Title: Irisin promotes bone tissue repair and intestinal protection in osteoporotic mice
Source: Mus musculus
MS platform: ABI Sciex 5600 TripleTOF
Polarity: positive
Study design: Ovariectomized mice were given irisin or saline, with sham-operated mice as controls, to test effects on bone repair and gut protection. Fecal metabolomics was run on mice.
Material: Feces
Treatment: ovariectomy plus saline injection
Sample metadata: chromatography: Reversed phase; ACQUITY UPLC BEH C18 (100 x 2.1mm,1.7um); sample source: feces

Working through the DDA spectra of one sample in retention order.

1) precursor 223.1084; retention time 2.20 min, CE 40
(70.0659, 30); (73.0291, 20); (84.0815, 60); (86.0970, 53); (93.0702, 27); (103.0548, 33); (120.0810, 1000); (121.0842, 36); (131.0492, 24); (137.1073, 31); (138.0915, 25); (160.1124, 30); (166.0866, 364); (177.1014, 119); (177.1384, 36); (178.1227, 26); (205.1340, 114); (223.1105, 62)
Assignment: Level 3: C11H14N2O3 | [M+H]+ | Glycyl-L-phenylalanine or isomer | NCC(=O)NC(Cc1ccccc1)C(=O)O.
Annotated peaks: 70.0659 = C4H8N+; 84.0815 = C5H10N+; 86.0970 = C5H12N+; 93.0702 = C7H9+; 103.0548 = C8H7+; 120.0810 = C8H10N+; 131.0492 = C9H7O+ (loss of C2H8N2O2); 138.0915 = C8H12NO+ (loss of C3H3NO2); 166.0866 = C9H12NO2+ (loss of C2H3NO); 223.1105 = C11H15N2O3+ (precursor)

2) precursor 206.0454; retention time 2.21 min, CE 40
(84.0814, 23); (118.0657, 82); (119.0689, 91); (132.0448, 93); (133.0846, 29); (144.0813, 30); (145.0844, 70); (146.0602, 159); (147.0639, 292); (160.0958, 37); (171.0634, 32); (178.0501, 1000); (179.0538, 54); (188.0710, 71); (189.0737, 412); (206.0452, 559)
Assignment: Likely formula C10H7NO4 ([M+H]+, ion C10H8NO4+). Likely class: Quinolines and derivatives. (p = 0.98).
Annotated peaks: 118.0657 = C8H8N+ (loss of C2O4); 132.0448 = C8H6NO+ (loss of C2H2O3); 178.0501 = C9H8NO3+ (loss of CO); 206.0452 = C10H8NO4+ (precursor)
Structure candidates for C10H7NO4 [M+H]+, most likely first: xanthurenic acid, O=C(O)c1cc(O)c2cccc(O)c2n1: 0.38; 6-hydroxykynurenic acid, O=C(O)c1cc(=O)c2cc(O)ccc2[nH]1: 0.06; (8-hydroxy-4-oxo-1H-quinolin-2-yl) formate, O=COc1cc(=O)c2cccc(O)c2[nH]1: 0.03; other: 0.53

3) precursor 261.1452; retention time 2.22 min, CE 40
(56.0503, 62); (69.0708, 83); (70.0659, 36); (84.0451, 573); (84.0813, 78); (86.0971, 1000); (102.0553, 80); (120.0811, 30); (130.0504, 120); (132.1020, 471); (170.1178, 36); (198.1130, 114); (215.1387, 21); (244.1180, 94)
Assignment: [M+H]+, C11H20N2O5, C(=O)(O)C(N)CCC(O)=NC(CC(C)C)C(=O)O, gamma-Glutamylleucine [level 2] A positional isomer or stereoisomer could give the same spectrum.
Annotated peaks: 56.0503 = C3H6N+; 84.0451 = C4H6NO+; 86.0971 = C5H12N+; 102.0553 = C4H8NO2+; 130.0504 = C5H8NO3+; 132.1020 = C6H14NO2+; 170.1178 = C9H16NO2+ (loss of C2H5NO3); 198.1130 = C10H16NO3+ (loss of CH5NO2); 244.1180 = C11H18NO5+ (loss of NH3)

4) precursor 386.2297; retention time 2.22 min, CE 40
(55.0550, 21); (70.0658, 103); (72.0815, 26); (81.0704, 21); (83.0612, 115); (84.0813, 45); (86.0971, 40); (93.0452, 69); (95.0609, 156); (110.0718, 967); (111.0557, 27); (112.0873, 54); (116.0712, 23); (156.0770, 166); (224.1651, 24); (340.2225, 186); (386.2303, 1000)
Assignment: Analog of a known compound (CCCCCC(C)NC(Cc1cnc[nH]1)C(=O)O); mass difference +132.0423, +C5H8O4. Ion C18H32N3O6+, neutral C18H31N3O6. The formula is firmer than the structure.
Annotated peaks: 83.0612 = C4H7N2+; 93.0452 = C5H5N2+; 95.0609 = C5H7N2+; 110.0718 = C5H8N3+; 112.0873 = C5H10N3+; 156.0770 = C6H10N3O2+; 386.2303 = C18H32N3O6+ (precursor)

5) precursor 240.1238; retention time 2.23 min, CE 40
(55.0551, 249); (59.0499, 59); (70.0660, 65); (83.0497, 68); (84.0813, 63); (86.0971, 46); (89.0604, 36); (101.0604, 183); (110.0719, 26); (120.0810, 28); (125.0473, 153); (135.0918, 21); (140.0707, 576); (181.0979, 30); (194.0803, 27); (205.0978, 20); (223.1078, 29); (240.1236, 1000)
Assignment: Ion formula C12H18NO4+; adduct and structure open. (p = 0.99).
Annotated peaks: 55.0551 = C4H7+; 59.0499 = C3H7O+; 70.0660 = C4H8N+; 83.0497 = C5H7O+; 84.0813 = C5H10N+; 86.0971 = C5H12N+; 89.0604 = C4H9O2+; 101.0604 = C5H9O2+; 120.0810 = C8H10N+; 125.0473 = C6H7NO2+•; 140.0707 = C7H10NO2+; 240.1236 = C12H18NO4+ (precursor)
Structure candidates for C12H17NO4 [M+H]+, most likely first: CCc1c(O)c(=O)ccn1CCCCC(=O)O (in silico): 0.17; other: 0.83

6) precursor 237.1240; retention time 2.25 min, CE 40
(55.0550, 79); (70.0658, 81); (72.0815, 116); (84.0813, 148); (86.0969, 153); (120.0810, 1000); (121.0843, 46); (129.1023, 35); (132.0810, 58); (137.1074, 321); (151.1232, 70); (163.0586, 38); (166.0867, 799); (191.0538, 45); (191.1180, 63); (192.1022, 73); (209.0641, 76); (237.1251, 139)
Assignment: Likely formula C12H16N2O3 ([M+H]+, ion C12H17N2O3+). (p = 0.96).
Annotated peaks: 55.0550 = C4H7+; 70.0658 = C4H8N+; 72.0815 = C4H10N+; 84.0813 = C5H10N+; 86.0969 = C5H12N+; 120.0810 = C8H10N+; 132.0810 = C9H10N+; 137.1074 = C8H13N2+; 151.1232 = C9H15N2+ (loss of C3H2O3); 166.0867 = C9H12NO2+ (loss of C3H5NO); 191.1180 = C11H15N2O+ (loss of CH2O2); 192.1022 = C11H14NO2+ (loss of CH3NO); 237.1251 = C12H17N2O3+ (precursor)
Structure candidates for C12H16N2O3 [M+H]+, most likely first: Ala-phe, CC(N)C(=O)NC(Cc1ccccc1)C(=O)O: 0.26; beta-Ala-Phe, NCCC(=O)NC(Cc1ccccc1)C(=O)O: 0.05; 2-[[2-(methylamino)acetyl]amino]-3-phenylpropanoic acid, CNCC(=O)NC(Cc1ccccc1)C(=O)O (in silico): 0.03; other: 0.66

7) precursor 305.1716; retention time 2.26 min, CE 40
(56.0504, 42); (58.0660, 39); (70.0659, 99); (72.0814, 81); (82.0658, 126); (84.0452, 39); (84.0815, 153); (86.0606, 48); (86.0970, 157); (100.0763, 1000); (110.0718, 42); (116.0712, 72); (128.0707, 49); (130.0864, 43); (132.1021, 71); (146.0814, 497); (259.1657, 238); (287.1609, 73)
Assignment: Likely formula C13H24N2O6 ([M+H]+, ion C13H25N2O6+). (p = 0.98).
Annotated peaks: 56.0504 = C3H6N+; 70.0659 = C4H8N+; 72.0814 = C4H10N+; 82.0658 = C5H8N+; 84.0815 = C5H10N+; 86.0606 = C4H8NO+; 86.0970 = C5H12N+; 100.0763 = C5H10NO+; 116.0712 = C5H10NO2+; 128.0707 = C6H10NO2+; 130.0864 = C6H12NO2+; 132.1021 = C6H14NO2+; 146.0814 = C6H12NO3+; 259.1657 = C12H23N2O4+ (loss of CH2O2); 287.1609 = C13H23N2O5+ (loss of H2O)
Structure candidates for C13H24N2O6 [M+H]+, most likely first: CCC(C)C(NC(=O)C(NC(C)C(=O)O)C(C)O)C(=O)O (in silico): 0.05; CCC(C)C(NC(=O)C(C)NC(C(=O)O)C(C)O)C(=O)O (in silico): 0.05; other: 0.90

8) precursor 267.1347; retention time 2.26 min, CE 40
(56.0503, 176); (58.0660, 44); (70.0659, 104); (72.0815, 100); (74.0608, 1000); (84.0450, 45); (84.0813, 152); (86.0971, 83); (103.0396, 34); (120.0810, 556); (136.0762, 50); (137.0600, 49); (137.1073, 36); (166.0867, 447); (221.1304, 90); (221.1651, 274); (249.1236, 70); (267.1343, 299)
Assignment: [M+H]+ of C13H18N2O4. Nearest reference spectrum H-Thr-Phe-OH, CC(O)C(N)C(=O)NC(Cc1ccccc1)C(=O)O; the fit is partial, so an isomer is as likely.
Annotated peaks: 56.0503 = C3H6N+; 58.0660 = C3H8N+; 70.0659 = C4H8N+; 72.0815 = C4H10N+; 74.0608 = C3H8NO+; 84.0450 = C4H6NO+; 84.0813 = C5H10N+; 86.0971 = C5H12N+; 120.0810 = C8H10N+; 136.0762 = C8H10NO+; 137.0600 = C8H9O2+; 166.0867 = C9H12NO2+; 249.1236 = C13H17N2O3+ (loss of H2O); 267.1343 = C13H19N2O4+ (precursor)

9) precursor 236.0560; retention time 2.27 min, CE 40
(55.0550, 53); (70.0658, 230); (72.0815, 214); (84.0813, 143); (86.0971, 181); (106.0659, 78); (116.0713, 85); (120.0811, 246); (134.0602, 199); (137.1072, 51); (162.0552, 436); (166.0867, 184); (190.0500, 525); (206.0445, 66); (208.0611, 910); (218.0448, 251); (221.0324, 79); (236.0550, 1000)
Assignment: Likely formula C11H9NO5 ([M+H]+, ion C11H10NO5+). (p = 0.92).
Annotated peaks: 106.0659 = C7H8N+; 120.0811 = C8H10N+; 134.0602 = C8H8NO+; 162.0552 = C9H8NO2+ (loss of C2H2O3); 190.0500 = C10H8NO3+ (loss of CH2O2); 208.0611 = C10H10NO4+ (loss of CO); 218.0448 = C11H8NO4+ (loss of H2O); 236.0550 = C11H10NO5+ (precursor)

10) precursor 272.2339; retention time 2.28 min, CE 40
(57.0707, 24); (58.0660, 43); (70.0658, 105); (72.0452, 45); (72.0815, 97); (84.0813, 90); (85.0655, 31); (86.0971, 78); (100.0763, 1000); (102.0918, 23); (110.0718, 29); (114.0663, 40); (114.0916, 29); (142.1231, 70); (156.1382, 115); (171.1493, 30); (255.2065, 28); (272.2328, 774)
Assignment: Likely formula C14H29N3O2 ([M+H]+, ion C14H30N3O2+). (p = 0.89).
Annotated peaks: 58.0660 = C3H8N+; 70.0658 = C4H8N+; 72.0452 = C3H6NO+; 72.0815 = C4H10N+; 84.0813 = C5H10N+; 86.0971 = C5H12N+; 100.0763 = C5H10NO+; 142.1231 = C8H16NO+; 156.1382 = C9H18NO+; 272.2328 = C14H30N3O2+ (precursor)

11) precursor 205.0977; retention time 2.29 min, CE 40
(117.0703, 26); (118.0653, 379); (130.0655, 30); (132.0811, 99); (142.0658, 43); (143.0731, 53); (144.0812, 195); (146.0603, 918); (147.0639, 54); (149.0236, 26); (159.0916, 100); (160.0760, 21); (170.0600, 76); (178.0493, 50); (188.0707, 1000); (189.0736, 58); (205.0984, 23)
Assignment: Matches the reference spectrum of Tryptophan. Formula C11H12N2O2, ion [M+H]+, structure NC(Cc1c[nH]c2ccccc12)C(=O)O.
Annotated peaks: 117.0703 = C9H9+ (loss of C2H4N2O2); 118.0653 = C8H8N+ (loss of C3H5NO2); 130.0655 = C9H8N+ indolylmethyl (quinolinium); 132.0811 = C9H10N+ (loss of C2H3NO2); 142.0658 = C10H8N+ (loss of CH5NO2); 144.0812 = C10H10N+ (loss of CH3NO2); 146.0603 = C9H8NO+ (loss of C2H5NO); 159.0916 = C10H11N2+ tryptophan immonium; 160.0760 = C10H10NO+ (loss of CH3NO); 170.0600 = C11H8NO+ (loss of H2O + NH3); 188.0707 = C11H10NO2+ (loss of NH3); 205.0984 = C11H13N2O2+ (precursor)

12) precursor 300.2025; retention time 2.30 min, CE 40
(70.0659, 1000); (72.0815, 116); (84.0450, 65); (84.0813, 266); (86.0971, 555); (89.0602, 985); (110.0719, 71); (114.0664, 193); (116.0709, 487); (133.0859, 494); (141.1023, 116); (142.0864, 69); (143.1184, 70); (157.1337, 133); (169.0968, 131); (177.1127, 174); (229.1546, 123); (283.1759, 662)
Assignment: Ion formula C12H30NO7+; adduct and structure open. (p = 1.00).
Annotated peaks: 89.0602 = C4H9O2+; 133.0859 = C6H13O3+; 283.1759 = C12H27O7+ (loss of NH3)

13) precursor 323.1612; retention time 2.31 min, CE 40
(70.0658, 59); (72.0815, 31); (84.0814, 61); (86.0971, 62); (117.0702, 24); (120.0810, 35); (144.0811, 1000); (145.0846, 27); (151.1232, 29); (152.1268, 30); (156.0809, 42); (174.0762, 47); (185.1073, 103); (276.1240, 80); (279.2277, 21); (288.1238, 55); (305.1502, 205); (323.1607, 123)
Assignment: Likely formula C16H22N2O5 ([M+H]+, ion C16H23N2O5+). (p = 0.95).
Annotated peaks: 70.0658 = C4H8N+; 84.0814 = C5H10N+; 86.0971 = C5H12N+; 144.0811 = C10H10N+; 156.0809 = C11H10N+; 174.0762 = C7H12NO4+; 185.1073 = C12H13N2+; 276.1240 = C15H18NO4+ (loss of CH5NO); 288.1238 = C16H18NO4+ (loss of H2O + NH3); 305.1502 = C16H21N2O4+ (loss of H2O); 323.1607 = C16H23N2O5+ (precursor)
Structure candidates for C16H22N2O5 [M+H]+, most likely first: OCC1OC(O)C(NCCc2c[nH]c3ccccc23)C(O)C1O (in silico): 0.07; NCCc1cn(C2OC(CO)C(O)C(O)C2O)c2ccccc12: 0.06; OCC1OC(NCCc2c[nH]c3ccccc23)C(O)C(O)C1O (in silico): 0.03; other: 0.84

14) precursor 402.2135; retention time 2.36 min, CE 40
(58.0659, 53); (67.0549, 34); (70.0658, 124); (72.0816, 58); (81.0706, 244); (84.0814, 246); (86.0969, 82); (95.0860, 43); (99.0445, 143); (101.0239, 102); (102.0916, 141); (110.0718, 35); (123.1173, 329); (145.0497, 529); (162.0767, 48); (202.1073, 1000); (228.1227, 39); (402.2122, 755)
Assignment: Likely formula C19H31NO8 ([M+H]+, ion C19H32NO8+). (p = 0.92).
Annotated peaks: 58.0659 = C3H8N+; 70.0658 = C4H8N+; 72.0816 = C4H10N+; 81.0706 = C6H9+; 84.0814 = C5H10N+; 86.0969 = C5H12N+; 95.0860 = C7H11+; 99.0445 = C5H7O2+; 101.0239 = C4H5O3+; 102.0916 = C5H12NO+; 123.1173 = C9H15+; 145.0497 = C6H9O4+; 162.0767 = C6H12NO4+; 202.1073 = C9H16NO4+; 402.2122 = C19H32NO8+ (precursor)
Structure candidates for C19H31NO8 [M+H]+, most likely first: CC1(C)CC(OC(=O)CCC(=O)O)CC(C)(C)N1CCOC(=O)CCC(=O)O (in silico): 0.21; other: 0.79

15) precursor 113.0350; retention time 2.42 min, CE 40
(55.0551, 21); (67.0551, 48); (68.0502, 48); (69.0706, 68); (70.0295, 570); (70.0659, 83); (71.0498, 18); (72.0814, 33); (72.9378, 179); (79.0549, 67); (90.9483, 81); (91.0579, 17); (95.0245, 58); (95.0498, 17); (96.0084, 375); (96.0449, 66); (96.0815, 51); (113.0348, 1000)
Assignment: Ion formula C4H5N2O2+; adduct and structure open. May be an in-source fragment. (p = 1.00).
Annotated peaks: 70.0295 = C3H4NO+ (loss of HNCO); 95.0245 = C4H3N2O+ (loss of H2O); 96.0084 = C4H2NO2+ (loss of NH3); 113.0348 = C4H5N2O2+ (precursor)

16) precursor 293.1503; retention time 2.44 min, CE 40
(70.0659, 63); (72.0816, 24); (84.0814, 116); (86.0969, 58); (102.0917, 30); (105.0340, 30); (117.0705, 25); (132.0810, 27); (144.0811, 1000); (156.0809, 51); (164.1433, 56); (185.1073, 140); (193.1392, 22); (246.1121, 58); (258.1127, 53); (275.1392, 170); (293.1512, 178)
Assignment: Likely formula C15H20N2O4 ([M+H]+, ion C15H21N2O4+). (p = 0.71).
Annotated peaks: 70.0659 = C4H8N+; 84.0814 = C5H10N+; 86.0969 = C5H12N+; 144.0811 = C10H10N+; 156.0809 = C11H10N+; 164.1433 = C11H18N+; 185.1073 = C12H13N2+; 258.1127 = C15H16NO3+ (loss of H2O + NH3); 275.1392 = C15H19N2O3+ (loss of H2O); 293.1512 = C15H21N2O4+ (precursor)

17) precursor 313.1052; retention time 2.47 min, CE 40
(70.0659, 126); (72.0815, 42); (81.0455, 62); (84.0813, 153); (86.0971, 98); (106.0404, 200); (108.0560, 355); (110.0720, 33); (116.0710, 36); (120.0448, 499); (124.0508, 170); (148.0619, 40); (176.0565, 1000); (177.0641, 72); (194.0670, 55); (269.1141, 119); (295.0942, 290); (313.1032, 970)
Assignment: Formula C14H12N6O3, ion [M+H]+. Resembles Pteroic acid (Nc1nc(=O)c2nc(CNc3ccc(C(=O)O)cc3)cnc2[nH]1) but not peak for peak; possibly an isomer.
Annotated peaks: 81.0455 = C4H5N2+; 106.0404 = C5H4N3+; 108.0560 = C5H6N3+; 120.0448 = C7H6NO+; 124.0508 = C5H6N3O+; 148.0619 = C6H6N5+; 176.0565 = C7H6N5O+; 295.0942 = C14H11N6O2+ (loss of H2O); 313.1032 = C14H13N6O3+ (precursor)

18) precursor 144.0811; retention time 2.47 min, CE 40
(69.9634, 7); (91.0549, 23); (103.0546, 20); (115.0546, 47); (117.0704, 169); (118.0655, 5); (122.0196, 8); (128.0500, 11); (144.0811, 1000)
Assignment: Ion formula C10H10N+; adduct and structure open. (p = 1.00).
Annotated peaks: 91.0549 = C7H7+ (loss of C3H3N); 103.0546 = C8H7+ (loss of C2H3N); 115.0546 = C9H7+ (loss of CH3N); 117.0704 = C9H9+ (loss of HCN); 128.0500 = C9H6N+ (loss of CH4); 144.0811 = C10H10N+ (precursor)

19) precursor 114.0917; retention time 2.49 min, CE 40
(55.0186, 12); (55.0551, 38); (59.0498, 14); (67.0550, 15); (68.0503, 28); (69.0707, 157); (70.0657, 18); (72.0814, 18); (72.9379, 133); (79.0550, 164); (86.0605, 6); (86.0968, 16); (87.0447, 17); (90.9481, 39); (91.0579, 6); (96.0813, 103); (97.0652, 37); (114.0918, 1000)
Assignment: Ion formula C6H12NO+; adduct and structure open. (p = 1.00).
Annotated peaks: 55.0186 = C3H3O+ (loss of C3H9N); 55.0551 = C4H7+ (loss of C2H5NO); 59.0498 = C3H7O+ (loss of C3H5N); 67.0550 = C5H7+ (loss of CH5NO); 68.0503 = C4H6N+ (loss of C2H6O); 69.0707 = C5H9+ (loss of CH3NO); 70.0657 = C4H8N+ (loss of C2H4O); 72.0814 = C4H10N+ (loss of C2H2O); 79.0550 = C6H7+ (loss of H2O + NH3); 86.0968 = C5H12N+ (loss of CO); 96.0813 = C6H10N+ (loss of H2O); 97.0652 = C6H9O+ (loss of NH3); 114.0918 = C6H12NO+ (precursor)

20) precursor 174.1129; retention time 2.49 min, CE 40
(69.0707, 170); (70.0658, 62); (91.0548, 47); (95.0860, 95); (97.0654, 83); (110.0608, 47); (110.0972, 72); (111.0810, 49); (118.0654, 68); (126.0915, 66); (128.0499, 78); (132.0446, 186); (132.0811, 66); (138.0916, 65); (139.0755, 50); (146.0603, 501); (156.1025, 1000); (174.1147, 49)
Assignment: Likely formula C8H15NO3 ([M+H]+, ion C8H16NO3+). (p = 0.92).
Annotated peaks: 69.0707 = C5H9+; 70.0658 = C4H8N+; 91.0548 = C7H7+ (loss of CH9NO3); 95.0860 = C7H11+ (loss of CH5NO3); 97.0654 = C6H9O+ (loss of C2H7NO2); 110.0608 = C6H8NO+ (loss of C2H8O2); 110.0972 = C7H12N+ (loss of CH2O2 + H2O); 111.0810 = C7H11O+ (loss of CH5NO2); 126.0915 = C7H12NO+ (loss of CH4O2); 138.0916 = C8H12NO+ (loss of 2 H2O); 139.0755 = C8H11O2+ (loss of H2O + NH3); 156.1025 = C8H14NO2+ (loss of H2O); 174.1147 = C8H16NO3+ (precursor)

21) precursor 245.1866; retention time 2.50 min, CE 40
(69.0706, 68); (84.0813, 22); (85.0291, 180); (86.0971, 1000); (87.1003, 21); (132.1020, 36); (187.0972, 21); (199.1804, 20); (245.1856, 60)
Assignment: Leucylleucine, C12H24N2O3, [M+H]+, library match (level 2). SMILES C(C)(C)CC(NC(=O)C(N)CC(C)C)C(=O)O Could also be H-Leu-Ile-OH (CCC(C)C(NC(=O)C(N)CC(C)C)C(=O)O).
Annotated peaks: 84.0813 = C5H10N+; 86.0971 = C5H12N+; 132.1020 = C6H14NO2+; 199.1804 = C11H23N2O+ (loss of CH2O2); 245.1856 = C12H25N2O3+ (precursor)

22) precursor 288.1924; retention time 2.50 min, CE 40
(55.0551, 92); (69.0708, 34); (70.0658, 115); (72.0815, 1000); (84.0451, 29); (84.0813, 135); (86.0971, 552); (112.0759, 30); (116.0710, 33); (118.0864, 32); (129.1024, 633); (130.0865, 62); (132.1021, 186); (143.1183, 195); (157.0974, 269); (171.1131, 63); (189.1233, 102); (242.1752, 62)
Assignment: Likely formula C13H25N3O4 ([M+H]+, ion C13H26N3O4+). (p = 0.97).
Annotated peaks: 55.0551 = C4H7+; 70.0658 = C4H8N+; 72.0815 = C4H10N+; 84.0813 = C5H10N+; 86.0971 = C5H12N+; 129.1024 = C6H13N2O+; 130.0865 = C6H12NO2+; 132.1021 = C6H14NO2+; 143.1183 = C7H15N2O+; 157.0974 = C7H13N2O2+; 171.1131 = C8H15N2O2+; 189.1233 = C8H17N2O3+ (loss of C5H9NO)
Structure candidates for C13H25N3O4 [M+H]+, most likely first: Val-Gly-Ile, CCC(C)C(NC(=O)CNC(=O)C(N)C(C)C)C(=O)O: 0.36; Val-Gly-Leu, CC(C)CC(NC(=O)CNC(=O)C(N)C(C)C)C(=O)O: 0.09; other: 0.55

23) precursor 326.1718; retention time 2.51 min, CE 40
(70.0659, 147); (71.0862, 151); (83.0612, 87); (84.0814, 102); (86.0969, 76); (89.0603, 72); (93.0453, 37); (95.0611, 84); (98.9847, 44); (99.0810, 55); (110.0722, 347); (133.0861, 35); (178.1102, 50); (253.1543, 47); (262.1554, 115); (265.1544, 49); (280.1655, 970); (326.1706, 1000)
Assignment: Ion formula probably C15H24N3O5+. Another ion of the same compound would help confirm this. (p = 0.81).
Annotated peaks: 70.0659 = C4H8N+; 71.0862 = C5H11+; 83.0612 = C4H7N2+; 84.0814 = C5H10N+; 86.0969 = C5H12N+; 89.0603 = C4H9O2+; 95.0611 = C5H7N2+; 99.0810 = C6H11O+; 110.0722 = C5H8N3+; 262.1554 = C14H20N3O2+ (loss of CH2O2 + H2O); 265.1544 = C14H21N2O3+ (loss of CH3NO2); 280.1655 = C14H22N3O3+ (loss of CH2O2); 326.1706 = C15H24N3O5+ (precursor)

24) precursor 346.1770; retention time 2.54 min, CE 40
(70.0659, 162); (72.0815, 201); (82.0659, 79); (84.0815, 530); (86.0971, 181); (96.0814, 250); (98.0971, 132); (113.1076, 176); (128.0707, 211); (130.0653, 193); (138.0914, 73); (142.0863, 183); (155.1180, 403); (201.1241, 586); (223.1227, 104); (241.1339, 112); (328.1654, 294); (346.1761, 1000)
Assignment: Ion formula probably C18H24N3O4+. (p = 0.70).
Annotated peaks: 70.0659 = C4H8N+; 72.0815 = C4H10N+; 82.0659 = C5H8N+; 84.0815 = C5H10N+; 86.0971 = C5H12N+; 96.0814 = C6H10N+; 98.0971 = C6H12N+; 113.1076 = C6H13N2+; 128.0707 = C6H10NO2+; 130.0653 = C9H8N+; 138.0914 = C8H12NO+; 142.0863 = C7H12NO2+; 155.1180 = C8H15N2O+; 201.1241 = C9H17N2O3+; 241.1339 = C15H17N2O+; 328.1654 = C18H22N3O3+ (loss of H2O); 346.1761 = C18H24N3O4+ (precursor)
Structure candidates for C18H23N3O4 [M+H]+, most likely first: CC(=O)NC(CCCCNCC(=O)c1c[nH]c2ccccc12)C(=O)O (in silico): 0.16; other: 0.84

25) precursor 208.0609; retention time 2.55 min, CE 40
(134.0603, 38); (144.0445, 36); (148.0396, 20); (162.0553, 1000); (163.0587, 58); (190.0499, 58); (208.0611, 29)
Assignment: Likely formula C10H9NO4 ([M+H]+, ion C10H10NO4+). (p = 0.98).
Annotated peaks: 162.0553 = C9H8NO2+ (loss of CH2O2); 190.0499 = C10H8NO3+ (loss of H2O); 208.0611 = C10H10NO4+ (precursor)
Structure candidates for C10H9NO4 [M+H]+, most likely first: 2-(6-hydroxy-2-oxo-1,3-dihydroindol-3-yl)acetic acid, O=C(O)CC1C(=O)Nc2cc(O)ccc21: 0.08; 2-(7-hydroxy-2-oxo-1,3-dihydroindol-3-yl)acetic acid, O=C(O)CC1C(=O)Nc2c(O)cccc21: 0.07; 2-(5-hydroxy-2-oxo-1,3-dihydroindol-3-yl)acetic acid, O=C(O)CC1C(=O)Nc2ccc(O)cc21 (in silico): 0.05; other: 0.80

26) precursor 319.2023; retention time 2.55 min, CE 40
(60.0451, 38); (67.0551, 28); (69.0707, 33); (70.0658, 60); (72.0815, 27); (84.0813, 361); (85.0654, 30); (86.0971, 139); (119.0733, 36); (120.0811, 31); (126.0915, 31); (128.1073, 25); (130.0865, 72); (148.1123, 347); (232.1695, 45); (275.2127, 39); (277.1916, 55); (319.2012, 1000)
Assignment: Best formula C18H26N2O3 as [M+H]+; not identified further.
Annotated peaks: 60.0451 = C2H6NO+; 67.0551 = C5H7+; 69.0707 = C5H9+; 70.0658 = C4H8N+; 72.0815 = C4H10N+; 84.0813 = C5H10N+; 85.0654 = C5H9O+; 86.0971 = C5H12N+; 120.0811 = C8H10N+; 126.0915 = C7H12NO+; 128.1073 = C7H14NO+; 130.0865 = C6H12NO2+; 148.1123 = C10H14N+; 232.1695 = C15H22NO+ (loss of C3H5NO2); 275.2127 = C17H27N2O+ (loss of CO2); 277.1916 = C16H25N2O2+ (loss of C2H2O); 319.2012 = C18H27N2O3+ (precursor)

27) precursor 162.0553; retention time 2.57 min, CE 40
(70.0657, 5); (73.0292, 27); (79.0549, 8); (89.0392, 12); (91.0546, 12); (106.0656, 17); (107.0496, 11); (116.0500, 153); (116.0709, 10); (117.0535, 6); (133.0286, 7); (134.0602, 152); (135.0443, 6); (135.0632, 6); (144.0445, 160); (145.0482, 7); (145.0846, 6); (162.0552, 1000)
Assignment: Ion formula C9H8NO2+; adduct and structure open. May be an in-source fragment. (p = 1.00).
Annotated peaks: 73.0292 = C3H5O2+ (loss of C6H3N); 79.0549 = C6H7+ (loss of C3HNO2); 89.0392 = C7H5+ (loss of C2H3NO2); 91.0546 = C7H7+ (loss of C2HNO2); 106.0656 = C7H8N+ (loss of C2O2); 107.0496 = C7H7O+ (loss of C2HNO); 116.0500 = C8H6N+ (loss of CH2O2); 133.0286 = C8H5O2+ (loss of CH3N); 134.0602 = C8H8NO+ (loss of CO); 144.0445 = C9H6NO+ (loss of H2O); 162.0552 = C9H8NO2+ (precursor)

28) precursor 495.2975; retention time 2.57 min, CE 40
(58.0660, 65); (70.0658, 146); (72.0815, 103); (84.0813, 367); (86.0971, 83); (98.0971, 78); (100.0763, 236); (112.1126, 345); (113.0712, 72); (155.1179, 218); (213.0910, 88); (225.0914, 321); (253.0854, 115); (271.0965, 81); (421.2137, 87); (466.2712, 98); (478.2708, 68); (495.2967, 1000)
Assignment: Likely formula C28H38N4O4 ([M+H]+, ion C28H39N4O4+). (p = 0.96).
Annotated peaks: 58.0660 = C3H8N+; 70.0658 = C4H8N+; 72.0815 = C4H10N+; 84.0813 = C5H10N+; 86.0971 = C5H12N+; 98.0971 = C6H12N+; 100.0763 = C5H10NO+; 112.1126 = C7H14N+; 113.0712 = C5H9N2O+; 155.1179 = C8H15N2O+; 213.0910 = C14H13O2+; 225.0914 = C15H13O2+; 253.0854 = C14H11N3O2+•; 421.2137 = C25H29N2O4+ (loss of C3H10N2); 466.2712 = C27H36N3O4+ (loss of CH3N); 478.2708 = C28H36N3O4+ (loss of NH3); 495.2967 = C28H39N4O4+ (precursor)
Structure candidates for C28H38N4O4 [M+H]+, most likely first: O=C1CC2NCCCNCCCCN(CCCN1)C(=O)CCc1ccc(O)c(c1)Oc1ccc2cc1 (in silico): 0.17; O=C1CC2NCCCNCCCCN(CCCN1)C(=O)C(Cc1ccc(O)cc1)c1cc2ccc1O (in silico): 0.03; other: 0.80

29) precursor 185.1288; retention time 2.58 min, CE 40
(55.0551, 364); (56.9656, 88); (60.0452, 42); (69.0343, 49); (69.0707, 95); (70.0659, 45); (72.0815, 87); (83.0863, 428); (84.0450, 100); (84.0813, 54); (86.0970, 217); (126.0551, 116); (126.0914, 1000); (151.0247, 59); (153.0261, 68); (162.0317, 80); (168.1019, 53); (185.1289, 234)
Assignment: Ion formula C9H17N2O2+; adduct and structure open. (p = 0.96).
Annotated peaks: 55.0551 = C4H7+; 60.0452 = C2H6NO+; 69.0343 = C4H5O+; 69.0707 = C5H9+; 70.0659 = C4H8N+; 72.0815 = C4H10N+; 83.0863 = C6H11+; 84.0450 = C4H6NO+; 84.0813 = C5H10N+; 86.0970 = C5H12N+ (loss of C4H5NO2); 126.0551 = C6H8NO2+ (loss of C3H9N); 126.0914 = C7H12NO+ (loss of C2H5NO); 168.1019 = C9H14NO2+ (loss of NH3); 185.1289 = C9H17N2O2+ (precursor)
